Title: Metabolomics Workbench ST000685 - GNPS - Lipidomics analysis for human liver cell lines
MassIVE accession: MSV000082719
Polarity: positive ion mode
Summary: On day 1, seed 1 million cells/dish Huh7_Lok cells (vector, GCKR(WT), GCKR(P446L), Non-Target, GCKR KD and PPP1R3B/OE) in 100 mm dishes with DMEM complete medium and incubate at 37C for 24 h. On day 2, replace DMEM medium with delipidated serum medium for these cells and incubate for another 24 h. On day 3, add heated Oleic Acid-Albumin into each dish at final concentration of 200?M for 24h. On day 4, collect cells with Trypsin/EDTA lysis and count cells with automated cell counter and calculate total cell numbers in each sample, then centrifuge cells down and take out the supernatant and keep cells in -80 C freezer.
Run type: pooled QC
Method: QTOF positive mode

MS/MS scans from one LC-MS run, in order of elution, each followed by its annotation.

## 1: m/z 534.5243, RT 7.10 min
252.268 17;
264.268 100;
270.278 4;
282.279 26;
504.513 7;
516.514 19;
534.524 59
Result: Fragment formulas: 516.514 C35H66NO+, 282.279 C18H36NO+, 264.268 C18H34N+. The ion is C35H68NO2+.

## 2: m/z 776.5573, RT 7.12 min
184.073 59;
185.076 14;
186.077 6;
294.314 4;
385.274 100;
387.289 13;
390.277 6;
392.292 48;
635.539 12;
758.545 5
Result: Fragments: 758.545 C45H77NO6P+, 387.289 C25H39O3+, 385.274 C25H37O3+, 184.073 C5H15NO4P+. The ion is C45H79NO7P+.

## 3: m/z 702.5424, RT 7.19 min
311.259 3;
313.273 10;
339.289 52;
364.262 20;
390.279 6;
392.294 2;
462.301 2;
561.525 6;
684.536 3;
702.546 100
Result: Fragment formulas: 561.525 C37H69O3+, 339.289 C21H39O3+, 313.273 C19H37O3+, 311.259 C19H35O3+. Ion C39H77NO7P+, likely [M+H]+ of C39H76NO7P; structure open.

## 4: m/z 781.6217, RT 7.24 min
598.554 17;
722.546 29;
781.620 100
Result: Ion C43H87N2NaO6P+, likely [M+Na]+ of C43H87N2O6P; structure open. Class: Sphingolipids.

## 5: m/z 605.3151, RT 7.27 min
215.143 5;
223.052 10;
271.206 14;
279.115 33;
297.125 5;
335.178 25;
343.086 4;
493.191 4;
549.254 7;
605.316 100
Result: Assigned ions: 335.178 C19H28O3P+, 271.206 C19H27O+, 223.052 C11H12O3P+, 215.143 C15H19O+. Tentative: Bis (2,4-di-tert-butylphenyl) pentaerythritol diphosphite (C33H50O6P2, [M+H]+), CC(C)(C)c1ccc(OP2OCC3(CO2)COP(Oc2ccc(C(C)(C)C)cc2C(C)(C)C)OC3)c(C(C)(C)C)c1, or a close isomer.

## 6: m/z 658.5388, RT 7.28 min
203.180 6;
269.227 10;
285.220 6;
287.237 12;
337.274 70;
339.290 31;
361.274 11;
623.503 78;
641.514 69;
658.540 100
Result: Peaks explained: 623.503 C41H67O4+, 337.274 C21H37O3+. diacylglycerol; DG 38:6; C41H68O5; [M+NH4]+. Only the total of carbons and double bonds is known.

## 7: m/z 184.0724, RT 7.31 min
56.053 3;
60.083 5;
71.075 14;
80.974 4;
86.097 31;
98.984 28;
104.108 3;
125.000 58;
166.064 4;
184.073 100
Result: Best ion formula, uncertain: C5H15NO4P+. May be an in-source fragment.

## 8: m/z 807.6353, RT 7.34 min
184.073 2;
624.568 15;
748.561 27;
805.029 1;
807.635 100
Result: Lipid SM 40:2;O2 (C45H89N2O6P, [M+Na]+); chains and positions are not fixed.

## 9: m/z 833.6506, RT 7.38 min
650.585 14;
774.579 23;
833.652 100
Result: Lipid SM 42:3;O2 (C47H91N2O6P, [M+Na]+); chains and positions are not fixed.

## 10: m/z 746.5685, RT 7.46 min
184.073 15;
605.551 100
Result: Main product ions: 605.551 C39H73O4+, 184.073 C5H15NO4P+. The ion is C41H81NO8P+.

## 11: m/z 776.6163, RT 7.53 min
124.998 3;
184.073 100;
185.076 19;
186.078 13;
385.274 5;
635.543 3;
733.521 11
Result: Fragments: 385.274 C25H37O3+, 184.073 C5H15NO4P+. phosphatidylcholine; PC 35:0; C43H86NO8P; [M+H]+.

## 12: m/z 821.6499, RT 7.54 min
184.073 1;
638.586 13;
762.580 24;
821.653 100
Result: Ion C46H91N2NaO6P+, likely [M+Na]+ of C46H91N2O6P; structure open.

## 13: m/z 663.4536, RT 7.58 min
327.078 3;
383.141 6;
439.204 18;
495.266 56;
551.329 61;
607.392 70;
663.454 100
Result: The precursor loses C4H8 (butene) to 607.392. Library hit: Tris(2,4-di-tert-butylphenyl)phosphate; C42H63O4P; [M+H]+; CC(C)(C)c1ccc(OP(=O)(Oc2ccc(C(C)(C)C)cc2C(C)(C)C)Oc2ccc(C(C)(C)C)cc2C(C)(C)C)c(C(C)(C)C)c1.

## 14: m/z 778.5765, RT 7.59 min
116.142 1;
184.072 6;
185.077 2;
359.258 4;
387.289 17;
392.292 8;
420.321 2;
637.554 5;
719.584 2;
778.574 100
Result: Peaks explained: 420.321 C22H47NO4P+, 387.289 C25H39O3+, 359.258 C23H35O3+, 184.072 C5H15NO4P+. The ion is C45H81NO7P+.

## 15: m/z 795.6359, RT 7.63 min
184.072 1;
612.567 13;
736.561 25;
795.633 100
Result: Ion C44H89N2NaO6P+, likely [M+Na]+ of C44H89N2O6P; structure open.

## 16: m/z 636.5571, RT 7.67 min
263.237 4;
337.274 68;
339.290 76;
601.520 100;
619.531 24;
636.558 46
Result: Peaks explained: 619.531 C39H71O5+, 601.520 C39H69O4+, 339.290 C21H39O3+, 337.274 C21H37O3+. Fragments are those of a diacylglycerol. Mass fits DG 18:1_18:2, C39H70O5, as [M+NH4]+.

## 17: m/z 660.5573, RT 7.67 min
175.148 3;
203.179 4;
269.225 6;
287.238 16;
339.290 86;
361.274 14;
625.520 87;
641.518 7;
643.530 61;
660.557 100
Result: Main product ions: 643.530 C41H71O5+, 625.520 C41H69O4+, 361.274 C23H37O3+, 339.290 C21H39O3+, 287.238 C20H31O+, 269.225 C20H29+. Fragments are those of a diacylglycerol. Mass fits DG 18:1_20:4, C41H70O5, as [M+NH4]+. Double-bond positions are not determined.

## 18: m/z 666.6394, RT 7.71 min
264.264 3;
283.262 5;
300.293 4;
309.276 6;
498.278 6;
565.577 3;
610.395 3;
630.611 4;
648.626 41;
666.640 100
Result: Main product ions: 648.626 C42H82NO3+, 309.276 C20H37O2+, 283.262 C18H35O2+. Ion C42H84NO4+, likely [M+H]+ of C42H83NO4; structure open. Class: Sphingolipids.

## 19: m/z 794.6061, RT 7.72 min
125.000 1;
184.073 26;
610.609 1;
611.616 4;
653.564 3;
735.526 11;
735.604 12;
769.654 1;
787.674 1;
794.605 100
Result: Fragment formulas: 735.604 C45H84O5P+, 653.564 C40H78O4P+, 184.073 C5H15NO4P+. Lipid PC O-38:5 (C46H84NO7P, [M+H]+); chains and positions are not fixed.

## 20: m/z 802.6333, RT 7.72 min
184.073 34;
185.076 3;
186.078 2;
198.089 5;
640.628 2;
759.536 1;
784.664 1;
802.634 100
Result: Assigned ions: 198.089 C6H17NO4P+, 184.073 C5H15NO4P+. Level 3: PC 37:1 | C45H88NO8P | [M+H]+.

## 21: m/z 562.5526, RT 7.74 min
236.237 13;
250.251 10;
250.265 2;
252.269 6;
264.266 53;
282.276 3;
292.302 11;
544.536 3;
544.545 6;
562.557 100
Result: Main product ions: 252.269 C17H34N+, 250.251 C17H32N+, 236.237 C16H30N+. Cer 18:1;O2/19:0, C37H73NO3, [M+H-H2O]+; ceramide by its class-specific fragments.

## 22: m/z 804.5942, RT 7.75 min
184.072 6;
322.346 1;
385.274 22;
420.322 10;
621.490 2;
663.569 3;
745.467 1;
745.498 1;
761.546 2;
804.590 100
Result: Assigned ions: 761.546 C45H78O7P+, 420.322 C22H47NO4P+, 385.274 C25H37O3+, 184.072 C5H15NO4P+. The ion is C47H83NO7P+.

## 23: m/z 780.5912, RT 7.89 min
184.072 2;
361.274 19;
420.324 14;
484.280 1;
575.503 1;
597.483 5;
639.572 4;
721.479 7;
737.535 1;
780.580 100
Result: Fragments: 639.572 C43H75O3+, 361.274 C23H37O3+, 184.072 C5H15NO4P+. The ion is C45H83NO7P+.

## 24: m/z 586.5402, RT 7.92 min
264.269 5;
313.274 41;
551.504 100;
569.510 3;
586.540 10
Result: Main product ions: 551.504 C35H67O4+, 313.274 C19H37O3+, 264.269 C18H34N+. DG 16:0_16:0, C35H68O5, [M+NH4]+; diacylglycerol by its class-specific fragments.

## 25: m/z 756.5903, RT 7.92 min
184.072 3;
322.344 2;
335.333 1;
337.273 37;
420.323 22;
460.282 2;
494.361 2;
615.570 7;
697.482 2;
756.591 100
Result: Fragment formulas: 420.323 C22H47NO4P+, 337.273 C21H37O3+. The ion is C43H83NO7P+.

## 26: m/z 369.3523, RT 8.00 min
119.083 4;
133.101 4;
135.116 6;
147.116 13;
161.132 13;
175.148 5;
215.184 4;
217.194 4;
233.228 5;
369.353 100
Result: Peaks explained: 161.132 C12H17+, 147.116 C11H15+. The ion is C27H45+.

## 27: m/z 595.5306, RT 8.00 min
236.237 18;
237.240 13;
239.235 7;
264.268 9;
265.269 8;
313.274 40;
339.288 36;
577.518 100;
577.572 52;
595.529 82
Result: Fragment formulas: 577.518 C37H69O4+, 313.274 C19H37O3+. Ion C37H71O5+, likely [M+H]+ of C37H70O5; structure open.

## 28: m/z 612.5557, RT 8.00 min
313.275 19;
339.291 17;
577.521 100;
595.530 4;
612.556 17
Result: Assigned ions: 577.521 C37H69O4+, 313.275 C19H37O3+. Ion C37H74NO5+, likely [M+NH4]+ of C37H70O5; structure open.

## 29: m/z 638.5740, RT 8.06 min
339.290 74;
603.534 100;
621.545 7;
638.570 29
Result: Assigned ions: 621.545 C39H73O5+, 603.534 C39H71O4+, 339.290 C21H39O3+. Lipid: DG 18:1_18:1 (C39H72O5, [M+NH4]+).

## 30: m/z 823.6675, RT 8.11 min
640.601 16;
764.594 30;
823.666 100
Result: Lipid SM 41:1;O2 (C46H93N2O6P, [M+Na]+); chains and positions are not fixed.

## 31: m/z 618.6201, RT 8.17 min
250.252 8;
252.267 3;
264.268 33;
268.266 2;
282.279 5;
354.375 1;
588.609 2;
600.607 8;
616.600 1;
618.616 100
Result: Main product ions: 600.607 C41H78NO+, 264.268 C18H34N+, 250.252 C17H32N+. Fragments are those of a ceramide. Mass fits Cer 18:1;O2/23:0, C41H81NO3, as [M+H-H2O]+. Double-bond positions are not determined.

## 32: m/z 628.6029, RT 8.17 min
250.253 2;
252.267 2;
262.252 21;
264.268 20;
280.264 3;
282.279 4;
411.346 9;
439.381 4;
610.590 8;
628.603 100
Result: Fragments: 610.590 C42H76NO+, 264.268 C18H34N+, 262.252 C18H32N+. The ion is C42H78NO2+.

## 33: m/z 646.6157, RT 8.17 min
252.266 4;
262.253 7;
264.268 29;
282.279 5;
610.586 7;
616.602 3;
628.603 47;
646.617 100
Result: Fragments: 628.603 C42H78NO2+, 264.268 C18H34N+. Level 3: Cer 18:1;O2/24:2 | C42H79NO3 | [M+H]+.

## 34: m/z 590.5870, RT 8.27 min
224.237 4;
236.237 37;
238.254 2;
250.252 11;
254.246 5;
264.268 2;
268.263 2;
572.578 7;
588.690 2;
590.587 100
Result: Main product ions: 572.578 C39H74NO+, 250.252 C17H32N+, 236.237 C16H30N+. The ion is C39H76NO2+.

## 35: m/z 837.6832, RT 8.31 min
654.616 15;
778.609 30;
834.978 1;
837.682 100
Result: Lipid SM 42:1;O2 (C47H95N2O6P, [M+Na]+); chains and positions are not fixed.

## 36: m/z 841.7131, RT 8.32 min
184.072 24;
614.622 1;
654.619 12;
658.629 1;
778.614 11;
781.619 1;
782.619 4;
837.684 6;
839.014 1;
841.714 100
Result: Assigned ions: 614.622 C42H80NO+, 184.072 C5H15NO4P+. Lipid: SM 44:2;O2 (C49H97N2O6P, [M+H]+).

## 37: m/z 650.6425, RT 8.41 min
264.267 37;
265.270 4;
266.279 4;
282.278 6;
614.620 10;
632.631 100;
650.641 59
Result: Fragment formulas: 632.631 C42H82NO2+, 614.620 C42H80NO+, 282.278 C18H36NO+, 264.267 C18H34N+. [M+H]+ of Cer 18:1;O2/24:0, C42H83NO3 (rule-based lipid annotation).

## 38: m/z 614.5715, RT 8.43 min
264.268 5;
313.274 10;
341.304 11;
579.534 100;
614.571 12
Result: Fragment formulas: 579.534 C37H71O4+, 341.304 C21H41O3+. Best ion formula, uncertain: C37H76NO5+.
